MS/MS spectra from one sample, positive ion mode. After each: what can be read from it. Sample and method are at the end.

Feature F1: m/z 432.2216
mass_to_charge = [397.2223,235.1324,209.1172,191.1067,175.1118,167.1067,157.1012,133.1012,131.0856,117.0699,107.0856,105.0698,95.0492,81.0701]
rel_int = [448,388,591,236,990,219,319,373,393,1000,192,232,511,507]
label = ["","C14H19O3+ loss of C6H15NO6","C12H17O3+","C12H15O2+","C12H15O+","C10H15O2+","C12H13+","C10H13+","C10H11+","C9H9+","C8H11+","C8H9+","C6H7O+","C6H9+"]
ID: Likely formula C20H30O9 ([M+NH4]+, ion C20H34NO9+). (p = 0.91). RT = 4.4 min

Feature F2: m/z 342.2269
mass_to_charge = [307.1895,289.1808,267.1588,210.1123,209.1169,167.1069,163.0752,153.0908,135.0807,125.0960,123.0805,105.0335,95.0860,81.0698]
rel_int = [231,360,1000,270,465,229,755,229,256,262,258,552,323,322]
label = ["C18H27O4+ loss of H2O + NH3","C18H25O3+ loss of 2 H2O + NH3","C15H23O4+ loss of C3H9NO","C11H16NO3+ loss of C7H16O2","C12H17O3+ loss of C6H15NO2","C10H15O2+ loss of C8H17NO3","C10H11O2+ loss of C8H21NO3","C9H13O2+ loss of C9H19NO3","C9H11O+","C8H13O+","C8H11O+","C7H5O+","C7H11+","C6H9+"]
ID: The ion is C18H32NO5+. (p = 0.99). RT = 4.5 min

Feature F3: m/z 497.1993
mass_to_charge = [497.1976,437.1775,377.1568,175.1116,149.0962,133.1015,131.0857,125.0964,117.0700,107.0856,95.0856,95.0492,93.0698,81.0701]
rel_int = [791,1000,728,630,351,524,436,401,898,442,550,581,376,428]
label = ["C22H34NaO11+ (precursor)","C20H30NaO9+ loss of C2H4O2","C18H26NaO7+ loss of C4H8O4","C12H15O+","C10H13O+","C10H13+","C10H11+","C8H13O+","C9H9+","C8H11+","C7H11+","C6H7O+","C7H9+","C6H9+"]
ID: Likely formula C22H34O11 ([M+Na]+, ion C22H34NaO11+). (p = 0.94). RT = 4.5 min

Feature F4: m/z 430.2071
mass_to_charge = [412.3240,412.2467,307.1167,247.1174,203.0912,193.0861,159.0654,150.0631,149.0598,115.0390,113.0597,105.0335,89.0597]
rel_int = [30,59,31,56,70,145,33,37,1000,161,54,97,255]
label = ["","","","C11H19O6+ loss of C9H13NO3","C9H15O5+","C11H13O3+","","","C9H9O2+","C5H7O3+","C6H9O2+","C7H5O+","C4H9O2+"]
ID: Likely formula C20H28O9 ([M+NH4]+, ion C20H32NO9+). (p = 0.94). RT = 4.5 min.
Candidates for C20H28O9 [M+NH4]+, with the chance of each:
  O=C(CCCC(=O)OCCOCCOC(=O)c1ccccc1)OCCOCCO (in silico): 11%
  something else: 89%

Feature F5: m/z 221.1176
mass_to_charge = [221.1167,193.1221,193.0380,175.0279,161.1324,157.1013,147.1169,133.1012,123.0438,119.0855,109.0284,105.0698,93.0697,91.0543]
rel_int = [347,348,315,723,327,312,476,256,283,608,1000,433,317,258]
label = ["C13H17O3+ (precursor)","C12H17O2+ loss of CO","","","","C12H13+ loss of CH2O2 + H2O","C11H15+ loss of C2H2O3","C10H13+ loss of C3H4O3","C7H7O2+ loss of C6H10O","C9H11+ loss of C4H6O3","C6H5O2+ loss of C7H12O","C8H9+ loss of C5H8O3","C7H9+ loss of C6H8O3","C7H7+ loss of C6H10O3"]
ID: The ion is C13H17O3+. (p = 1.00). RT = 4.5 min.
Candidates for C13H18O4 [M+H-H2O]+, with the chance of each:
  8-(5-formylfuran-2-yl)octanoic acid, O=Cc1ccc(CCCCCCCC(=O)O)o1: 37%
  something else: 63%

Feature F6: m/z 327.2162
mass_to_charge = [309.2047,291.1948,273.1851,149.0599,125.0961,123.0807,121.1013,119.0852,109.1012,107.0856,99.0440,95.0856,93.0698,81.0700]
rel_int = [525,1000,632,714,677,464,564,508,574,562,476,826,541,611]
label = ["C18H29O4+ loss of H2O","C18H27O3+ loss of 2 H2O","C18H25O2+ loss of 3 H2O","C9H9O2+ loss of C9H22O3","C8H13O+","C8H11O+","C9H13+","C9H11+","C8H13+","C8H11+","C5H7O2+","C7H11+","C7H9+","C6H9+"]
ID: The ion is C18H31O5+. (p = 1.00). RT = 4.5 min

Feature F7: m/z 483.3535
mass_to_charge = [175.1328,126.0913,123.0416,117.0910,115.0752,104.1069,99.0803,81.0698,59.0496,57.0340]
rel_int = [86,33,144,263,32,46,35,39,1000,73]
label = ["C9H19O3+","","","C6H13O2+","C6H11O2+","","C6H11O+","","C3H7O+","C3H5O+"]
ID: C24H50O9, [M+H]+: PPG (8) or an isomer (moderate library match). CC(O)COC(C)COC(C)COC(C)COC(C)COC(C)COC(C)COC(C)CO. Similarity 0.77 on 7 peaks. RT = 4.5 min

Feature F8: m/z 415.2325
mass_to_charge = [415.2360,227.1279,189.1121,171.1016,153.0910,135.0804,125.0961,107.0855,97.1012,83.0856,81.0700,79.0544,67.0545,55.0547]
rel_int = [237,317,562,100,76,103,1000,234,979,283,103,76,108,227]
label = ["C21H35O8+ (precursor)","C12H19O4+ loss of C9H16O4","C9H17O4+","C9H15O3+","C9H13O2+","C9H11O+","C8H13O+","C8H11+","C7H13+","C6H11+","C6H9+","C6H7+","C5H7+","C4H7+"]
ID: The ion is C21H35O8+. (p = 0.94). RT = 4.5 min

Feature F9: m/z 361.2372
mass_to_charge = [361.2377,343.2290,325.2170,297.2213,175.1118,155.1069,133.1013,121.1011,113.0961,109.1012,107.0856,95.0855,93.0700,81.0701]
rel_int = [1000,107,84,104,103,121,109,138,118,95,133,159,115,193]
label = ["C22H33O4+ (precursor)","","C22H29O2+ loss of 2 H2O","C21H29O+ loss of CH2O2 + H2O","C12H15O+ loss of C10H18O3","C9H15O2+","C10H13+","C9H13+","C7H13O+","C8H13+","C8H11+","C7H11+","C7H9+","C6H9+"]
ID: The ion is C22H33O4+. (p = 1.00). RT = 4.5 min

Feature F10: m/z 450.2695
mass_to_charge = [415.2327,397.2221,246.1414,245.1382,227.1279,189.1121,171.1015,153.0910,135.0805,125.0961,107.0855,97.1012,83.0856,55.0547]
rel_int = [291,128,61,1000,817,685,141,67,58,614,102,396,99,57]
label = ["C21H35O8+ loss of H2O + NH3","C21H33O7+ loss of 2 H2O + NH3","","C12H21O5+","C12H19O4+","C9H17O4+","C9H15O3+","C9H13O2+","C9H11O+","C8H13O+","C8H11+","C7H13+","C6H11+","C4H7+"]
ID: Best ion formula, uncertain: C21H40NO9+. RT = 4.6 min

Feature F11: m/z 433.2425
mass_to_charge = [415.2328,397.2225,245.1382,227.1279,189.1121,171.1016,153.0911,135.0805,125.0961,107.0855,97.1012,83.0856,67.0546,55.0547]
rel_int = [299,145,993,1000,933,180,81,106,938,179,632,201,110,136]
label = ["C21H35O8+ loss of H2O","C21H33O7+ loss of 2 H2O","C12H21O5+ loss of C9H16O4","C12H19O4+","C9H17O4+","C9H15O3+","C9H13O2+","C9H11O+","C8H13O+","C8H11+","C7H13+","C6H11+","C5H7+","C4H7+"]
ID: Best ion formula, uncertain: C21H37O9+. RT = 4.6 min

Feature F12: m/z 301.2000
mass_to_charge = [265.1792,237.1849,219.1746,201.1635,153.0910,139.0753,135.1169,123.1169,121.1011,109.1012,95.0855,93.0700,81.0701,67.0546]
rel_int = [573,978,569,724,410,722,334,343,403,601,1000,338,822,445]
label = ["C16H25O3+ loss of 2 H2O","C15H25O2+ loss of CH2O2 + H2O","C15H23O+ loss of CH6O4","C15H21+ loss of CH8O5","C9H13O2+ loss of C7H16O3","C8H11O2+ loss of C8H18O3","C10H15+ loss of C6H14O5","C9H15+ loss of C7H14O5","C9H13+ loss of C7H16O5","C8H13+ loss of C8H16O5","C7H11+","C7H9+","C6H9+","C5H7+"]
ID: Likely formula C16H28O5 ([M+H]+, ion C16H29O5+). (p = 0.97). RT = 4.6 min.
Candidates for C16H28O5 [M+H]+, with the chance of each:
  O=C(O)CCCCCCCC(=O)CCCCCCC(=O)O (in silico): 11%
  something else: 89%

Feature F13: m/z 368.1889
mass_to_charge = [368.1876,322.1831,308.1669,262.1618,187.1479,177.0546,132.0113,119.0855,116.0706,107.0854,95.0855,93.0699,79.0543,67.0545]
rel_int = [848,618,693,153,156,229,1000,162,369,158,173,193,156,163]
label = ["C19H30NO4S+ (precursor)","C18H28NO2S+ loss of CH2O2","C17H26NO2S+ loss of C2H4O2","C16H24NS+ loss of C3H6O4","C14H19+ loss of C5H11NO4S","C10H9O3+ loss of C9H21NOS","C4H6NO2S+","C9H11+","C5H10NO2+","C8H11+","C7H11+","C7H9+","C6H7+","C5H7+"]
ID: Likely formula C19H29NO4S ([M+H]+, ion C19H30NO4S+). (p = 0.91). RT = 4.6 min

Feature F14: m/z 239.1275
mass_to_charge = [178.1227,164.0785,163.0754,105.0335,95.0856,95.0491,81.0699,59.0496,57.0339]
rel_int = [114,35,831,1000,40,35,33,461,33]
label = ["","","C10H11O2+ loss of C3H8O2","C7H5O+ loss of C6H14O3","C7H11+ loss of C6H8O4","","","C3H7O+ loss of C10H12O3",""]
ID: Likely formula C13H18O4 ([M+H]+, ion C13H19O4+). (p = 0.97). RT = 4.6 min.
Candidates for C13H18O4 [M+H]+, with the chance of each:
  1-(2-hydroxypropoxy)propan-2-yl benzoate, CC(O)COCC(C)OC(=O)c1ccccc1: 10%
  something else: 90%

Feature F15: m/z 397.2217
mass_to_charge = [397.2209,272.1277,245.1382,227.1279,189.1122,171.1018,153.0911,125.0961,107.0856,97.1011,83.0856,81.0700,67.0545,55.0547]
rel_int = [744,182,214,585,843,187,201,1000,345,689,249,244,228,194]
label = ["C21H33O7+ (precursor)","","C12H21O5+ loss of C9H12O2","C12H19O4+ loss of C9H14O3","C9H17O4+","C9H15O3+","C9H13O2+","C8H13O+","C8H11+","C7H13+","C6H11+","C6H9+","C5H7+","C4H7+"]
ID: Best ion formula, uncertain: C21H33O7+. Another ion of the same compound would help confirm this. (p = 0.87). RT = 4.6 min

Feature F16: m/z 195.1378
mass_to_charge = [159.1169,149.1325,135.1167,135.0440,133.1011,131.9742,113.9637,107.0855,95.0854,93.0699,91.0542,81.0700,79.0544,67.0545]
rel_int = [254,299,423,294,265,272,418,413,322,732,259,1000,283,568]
label = ["C12H15+ loss of 2 H2O","C11H17+ loss of CH2O2","C10H15+ loss of C2H4O2","","C10H13+ loss of C2H6O2","","","C8H11+ loss of C4H8O2","C7H11+ loss of C5H8O2","C7H9+ loss of C5H10O2","C7H7+ loss of C5H12O2","C6H9+ loss of C6H10O2","C6H7+ loss of C6H12O2","C5H7+ loss of C7H12O2"]
ID: The ion is C12H19O2+. (p = 1.00). RT = 4.6 min

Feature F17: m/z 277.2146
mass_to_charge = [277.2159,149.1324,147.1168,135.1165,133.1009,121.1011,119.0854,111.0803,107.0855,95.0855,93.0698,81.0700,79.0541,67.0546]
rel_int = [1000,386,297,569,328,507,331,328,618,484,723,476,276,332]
label = ["C18H29O2+ (precursor)","C11H17+ loss of C7H12O2","C11H15+ loss of C7H14O2","C10H15+ loss of C8H14O2","C10H13+ loss of C8H16O2","C9H13+ loss of C9H16O2","C9H11+ loss of C9H18O2","C7H11O+ loss of C11H18O","C8H11+ loss of C10H18O2","C7H11+ loss of C11H18O2","C7H9+ loss of C11H20O2","C6H9+ loss of C12H20O2","C6H7+ loss of C12H22O2","C5H7+"]
ID: The ion is C18H29O2+. (p = 1.00). RT = 4.7 min

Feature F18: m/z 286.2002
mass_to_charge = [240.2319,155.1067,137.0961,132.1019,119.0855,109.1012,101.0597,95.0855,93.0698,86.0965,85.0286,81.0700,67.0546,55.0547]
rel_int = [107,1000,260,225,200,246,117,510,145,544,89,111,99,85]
label = ["","C9H15O2+ loss of C6H13NO2","C9H13O+ loss of C6H15NO3","C6H14NO2+ loss of C9H14O2","C9H11+ loss of C6H17NO4","C8H13+ loss of C7H15NO4","C5H9O2+ loss of C10H19NO2","C7H11+ loss of C8H17NO4","C7H9+ loss of C8H19NO4","C5H12N+","C4H5O2+","C6H9+","C5H7+","C4H7+"]
ID: The ion is C15H28NO4+. (p = 1.00). RT = 4.7 min

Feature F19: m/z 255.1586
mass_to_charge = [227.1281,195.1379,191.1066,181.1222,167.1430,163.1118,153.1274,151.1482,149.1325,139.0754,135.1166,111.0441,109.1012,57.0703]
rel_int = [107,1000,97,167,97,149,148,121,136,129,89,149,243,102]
label = ["C12H19O4+ loss of C2H4","C12H19O2+ loss of C2H4O2","C12H15O2+ loss of C2H8O2","C11H17O2+ loss of C3H6O2","C11H19O+ loss of C3H4O3","C11H15O+ loss of C3H8O3","C10H17O+ loss of C4H6O3","C11H19+ loss of C3H4O4","C11H17+ loss of C3H6O4","C8H11O2+ loss of C6H12O2","C10H15+ loss of C4H8O4","C6H7O2+ loss of C8H16O2","C8H13+ loss of C6H10O4","C4H9+ loss of C10H14O4"]
ID: The ion is C14H23O4+. (p = 0.99). RT = 4.7 min

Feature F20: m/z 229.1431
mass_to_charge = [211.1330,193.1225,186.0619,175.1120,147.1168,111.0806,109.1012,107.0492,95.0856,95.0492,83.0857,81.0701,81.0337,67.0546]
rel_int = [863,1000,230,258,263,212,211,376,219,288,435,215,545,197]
label = ["C12H19O3+ loss of H2O","C12H17O2+ loss of 2 H2O","","C12H15O+ loss of 3 H2O","C11H15+ loss of CH6O4","C7H11O+ loss of C5H10O3","C8H13+ loss of C4H8O4","C7H7O+ loss of C5H14O3","C7H11+ loss of C5H10O4","C6H7O+ loss of C6H14O3","C6H11+ loss of C6H10O4","C6H9+ loss of C6H12O4","C5H5O+ loss of C7H16O3","C5H7+ loss of C7H14O4"]
ID: Likely formula C12H20O4 ([M+H]+, ion C12H21O4+). (p = 0.98). RT = 4.7 min.
Candidates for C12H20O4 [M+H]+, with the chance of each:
  9,12-Dioxo-dodecanoic acid, O=CCCC(=O)CCCCCCCC(=O)O: 18%
  7-(3-hydroxy-6-oxabicyclo[3.1.0]hexan-2-yl)heptanoic acid, O=C(O)CCCCCCC1C(O)CC2OC21: 4%
  something else: 78%

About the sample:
Organism: Homo sapiens
MS platform: Q Exactive
Preparation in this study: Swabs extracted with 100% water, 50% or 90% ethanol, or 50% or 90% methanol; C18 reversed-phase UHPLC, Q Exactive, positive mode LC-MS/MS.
This injection: dose: 10 mg feces; method: C18 RP-UHPLC Q Exactive positive; material: feces
Project: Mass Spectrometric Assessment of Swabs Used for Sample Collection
